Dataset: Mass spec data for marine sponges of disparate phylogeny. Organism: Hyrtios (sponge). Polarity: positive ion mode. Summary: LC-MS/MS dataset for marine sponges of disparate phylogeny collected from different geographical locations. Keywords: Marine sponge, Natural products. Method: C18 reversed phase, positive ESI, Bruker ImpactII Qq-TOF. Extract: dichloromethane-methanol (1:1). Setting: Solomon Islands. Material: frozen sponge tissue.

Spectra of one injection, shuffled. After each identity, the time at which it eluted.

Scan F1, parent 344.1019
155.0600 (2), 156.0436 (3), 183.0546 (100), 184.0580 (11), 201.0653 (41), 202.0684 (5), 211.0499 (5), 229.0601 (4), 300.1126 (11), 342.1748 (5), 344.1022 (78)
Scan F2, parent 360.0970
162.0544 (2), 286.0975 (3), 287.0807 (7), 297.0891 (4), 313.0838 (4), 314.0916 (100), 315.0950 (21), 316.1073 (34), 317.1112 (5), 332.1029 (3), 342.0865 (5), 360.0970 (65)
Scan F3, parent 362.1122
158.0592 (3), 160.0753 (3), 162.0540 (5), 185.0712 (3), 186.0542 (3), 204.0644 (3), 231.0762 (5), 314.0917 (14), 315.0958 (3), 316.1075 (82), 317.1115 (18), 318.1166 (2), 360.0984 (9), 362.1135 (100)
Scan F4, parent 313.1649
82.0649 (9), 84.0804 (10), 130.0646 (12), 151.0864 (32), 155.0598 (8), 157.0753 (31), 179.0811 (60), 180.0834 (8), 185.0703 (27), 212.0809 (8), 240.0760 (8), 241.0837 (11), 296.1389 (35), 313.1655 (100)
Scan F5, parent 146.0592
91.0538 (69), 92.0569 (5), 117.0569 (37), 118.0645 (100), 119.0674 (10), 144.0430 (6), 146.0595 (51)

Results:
F1 (344.1019): Likely formula C20H13N3O3 ([M+H]+, ion C20H14N3O3+). Retention 5.6 min.
Fragment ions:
m/z 183.0546 C11H7N2O+
m/z 201.0653 C11H9N2O2+
m/z 211.0499 C12H7N2O2+
m/z 300.1126 C19H14N3O+ loss of CO2
m/z 344.1022 C20H14N3O3+ precursor
Possible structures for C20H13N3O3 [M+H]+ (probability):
Hyrtiosulawesine, O=C(c1c[nH]c2ccc(O)cc12)c1nccc2c1[nH]c1ccc(O)cc12 (21%)
Violacein, O=C1N=c2ccccc2=C1c1cc(-c2c[nH]c3ccc(O)cc23)[nH]c1O (3%)
O=C(c1c[nH]c2cc(O)ccc12)c1nccc2c1[nH]c1ccc(O)cc12 (in silico) (3%)
other (73%)
F2 (360.0970): Likely formula C20H13N3O4 ([M+H]+, ion C20H14N3O4+). Retention 5.3 min.
Fragment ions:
m/z 287.0807 C18H11N2O2+ loss of C2H3NO2
m/z 314.0916 C19H12N3O2+ loss of CH2O2
m/z 316.1073 C19H14N3O2+ loss of CO2
m/z 342.0865 C20H12N3O3+ loss of H2O
m/z 360.0970 C20H14N3O4+ precursor
Possible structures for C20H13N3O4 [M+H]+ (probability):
O=C(O)c1c(-c2c[nH]c3cc(O)ccc23)ncc2[nH]c3ccc(O)cc3c12 (23%)
hyrtimomine B, O=C(O)C1Cc2c[nH]c3ccc4oc5nc6ccc(O)cc6c-5c(c4c23)N1 (21%)
O=C1N=c2ccc(O)cc2=C1c1cc(-c2c[nH]c3ccc(O)cc23)[nH]c1O (7%)
other (49%)
F3 (362.1122): Likely formula C20H15N3O4 ([M+H]+, ion C20H16N3O4+). Retention 5.3 min.
Fragment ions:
m/z 158.0592 C10H8NO+
m/z 162.0540 C9H8NO2+
m/z 186.0542 C11H8NO2+
m/z 204.0644 C11H10NO3+
m/z 231.0762 C12H11N2O3+
m/z 314.0917 C19H12N3O2+ loss of CH4O2
m/z 316.1075 C19H14N3O2+ loss of CH2O2
m/z 362.1135 C20H16N3O4+ precursor
Possible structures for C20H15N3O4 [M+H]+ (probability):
O=C(O)C1Cc2c[nH]c3ccc(O)c(c23)C(c2c[nH]c3ccc(O)cc23)=N1 (39%)
other (61%)
F4 (313.1649): Ion formula probably C17H21N4O2+. Retention 4.8 min.
Fragment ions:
m/z 82.0649 C5H8N+
m/z 84.0804 C5H10N+
m/z 130.0646 C9H8N+
m/z 151.0864 C8H11N2O+
m/z 155.0598 C10H7N2+
m/z 157.0753 C10H9N2+
m/z 179.0811 C9H11N2O2+
m/z 185.0703 C11H9N2O+
m/z 212.0809 C12H10N3O+
m/z 240.0760 C13H10N3O2+ loss of C4H11N
m/z 296.1389 C17H18N3O2+ loss of NH3
m/z 313.1655 C17H21N4O2+ precursor
Possible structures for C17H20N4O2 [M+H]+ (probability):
NCCCCC1NC(=O)C(=Cc2c[nH]c3ccccc23)NC1=O (in silico) (12%)
other (88%)
F5 (146.0592): The ion is C9H8NO+. Retention 5.2 min.
Fragment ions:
m/z 91.0538 C7H7+ loss of C2HNO
m/z 118.0645 C8H8N+ loss of CO
m/z 146.0595 C9H8NO+ precursor
